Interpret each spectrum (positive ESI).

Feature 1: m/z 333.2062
81.0706	7	C6H9+
95.0861	9	C7H11+
159.1172	4	C12H15+
205.1225	6	C13H17O2+
231.1380	6	C15H19O2+
241.1953	26	C18H25+
269.1901	25	C19H25O+
287.2007	100	C19H27O2+
315.1953	7	C20H27O3+
333.2059	26	C20H29O4+ (precursor)
ID: Likely formula C20H28O4 ([M+H]+, ion C20H29O4+). Retention time: 5.9 min.
Structure candidates for C20H28O4 [M+H]+, most likely first: pinusolidic acid, C=C1CCC2C(C)(C(=O)O)CCCC2(C)C1CCC1=CCOC1=O: 0.12; not listed: 0.88

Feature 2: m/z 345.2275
81.0705	34	C6H9+
93.0705	32	C7H9+
107.0860	30	C8H11+
121.1015	78	C9H13+
125.0965	35	C8H13O+
139.1119	41	C9H15O+
203.1279	43	C10H19O4+
273.1852	71	C18H25O2+
291.1957	100	C18H27O3+
309.2057	31	C18H29O4+
ID: Likely formula C18H32O6 ([M+H]+, ion C18H33O6+). Retention time: 6.0 min.
Structure candidates for C18H32O6 [M+H]+, most likely first: delta14-9-PhytoF, CCC(O)C=CC(O)C1CC(O)C(CCCCCCCC(=O)O)O1: 0.13; FA 18:2+4O, CCC(O)C1CC(O)C(C=CC(O)CCCCCCCC(=O)O)O1: 0.08; delta10-13-PhytoF, CCC1OC(C(O)C=CC(O)CCCCCCCC(=O)O)CC1O: 0.06; delta14-10-PhytoF, CCC(O)C=CC1OC(C(O)CCCCCCCC(=O)O)CC1O: 0.04; not listed: 0.69

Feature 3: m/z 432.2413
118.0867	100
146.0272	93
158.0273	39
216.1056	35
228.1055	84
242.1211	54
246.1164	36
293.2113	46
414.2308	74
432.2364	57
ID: Unknown. Retention time: 6.1 min.

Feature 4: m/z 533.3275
86.0972	15	C5H12N+
126.0223	19	C2H8NO3S+
182.0815	20	C9H12NO3+
255.1132	22	C15H15N2O2+
295.1656	28	C15H23N2O4+
319.2428	19
323.1607	18
337.2530	41
462.2679	100	C26H40NO4S+
480.2782	24	C26H42NO5S+
ID: [M+NH4]+ of C26H45NO7S: Taurocholic acid, CC(CCC(=O)NCCS(=O)(=O)O)C1CCC2C3C(O)CC4CC(O)CCC4(C)C3CC(O)C12C, or an isomer much like it. Retention time: 6.1 min.
Structure candidates for C26H45NO7S [M+NH4]+, most likely first: Taurocholic acid, CC(CCC(=O)NCCS(=O)(=O)O)C1CCC2C3C(O)CC4CC(O)CCC4(C)C3CC(O)C12C: 0.48; CC(CCC(=O)NCCS(=O)(=O)O)C1CCC2C3(O)CCC4CC(O)CCC4(C)C3CC(O)C12C: 0.14; CC(CCC(=O)NCCS(=O)(=O)O)C1CCC2(O)C3C(O)CC4CC(O)CCC4(C)C3CCC12C: 0.06; CC1CC(O)CC2CC(O)C3C(CC(O)C4(C)C(C(C)CCC(=O)NCCS(=O)(=O)O)CCC34)C12: 0.05; CC(CCC(=O)NCCS(=O)(=O)O)C1C(O)CC2C3C(O)CC4CC(O)CCC4(C)C3CCC21C: 0.04; not listed: 0.23

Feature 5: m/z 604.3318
86.0971	100	C5H12N+
116.0710	28	C5H10NO2+
120.0811	25	C8H10N+
229.1548	22	C11H21N2O3+
235.1079	82	C12H15N2O3+
263.1028	88	C13H15N2O4+
331.1655	24	C18H23N2O4+
376.1871	63	C19H26N3O5+
461.2758	14	C24H37N4O5+
489.2718	13	C25H37N4O6+
ID: Likely formula C30H45N5O8 ([M+H]+, ion C30H46N5O8+). Retention time: 6.2 min.

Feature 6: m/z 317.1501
133.0651	13	C9H9O+
134.0699	11
229.1338	100	C14H17N2O+
253.1968	10
255.1496	11	C16H19N2O+
257.1282	46	C15H17N2O2+
271.1442	47	C16H19N2O2+
289.1550	58	C16H21N2O3+
299.1392	39	C17H19N2O3+
317.1487	13	C17H21N2O4+ (precursor)
ID: Likely formula C17H20N2O4 ([M+H]+, ion C17H21N2O4+). Retention time: 6.2 min.
Structure candidates for C17H20N2O4 [M+H]+, most likely first: CCC1=C(C)C(=O)NC1=Cc1[nH]c(C=O)c(CCC(=O)O)c1C (in silico): 0.11; CCC1=C(C)C(=Cc2[nH]c(C=O)c(CCC(=O)O)c2C)NC1=O (in silico): 0.05; not listed: 0.84

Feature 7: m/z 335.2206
81.0705	22	C6H9+
95.0861	26	C7H11+
105.0704	29	C8H9+
185.1328	42	C14H17+
253.1952	40	C19H25+
271.2058	100	C19H27O+
289.2164	81	C19H29O2+
299.2004	22	C20H27O2+
317.2066	22
335.2202	25	C20H31O4+ (precursor)
ID: Likely formula C20H30O4 ([M+H]+, ion C20H31O4+). Retention time: 6.3 min.
Structure candidates for C20H30O4 [M+H]+, most likely first: Agathic acid, C=C1CCC2C(C)(C(=O)O)CCCC2(C)C1CCC(C)=CC(=O)O: 0.08; C=CC1(C)CC(O)C2(CCC3C(C)(C(=O)O)CCCC3(C)C2=O)C1: 0.08; CC1(C(=O)O)CCCC2(C)C3CCC4CC3(CCC12)CC4C(=O)O: 0.07; not listed: 0.77

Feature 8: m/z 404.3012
86.0607	25	C4H8NO+
104.0711	100	C4H10NO2+
204.1597	9	C10H22NO3+
290.1962	8	C14H28NO5+
292.2273	9	C18H30NO2+
404.3040	18	C21H42NO6+ (precursor)
ID: Composition C21H42NO6+; not identified further. Another ion of the same compound would help confirm this. Retention time: 6.4 min.

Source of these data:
Source: Mus musculus
Instrument: Q Exactive
Preparation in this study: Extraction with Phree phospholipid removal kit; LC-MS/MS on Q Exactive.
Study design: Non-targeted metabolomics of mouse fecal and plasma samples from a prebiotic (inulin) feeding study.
Treatment: inulin prebiotic
Extract: Phree phospholipid removal kit
Material: feces
Study: Plasma and Fecal Samples
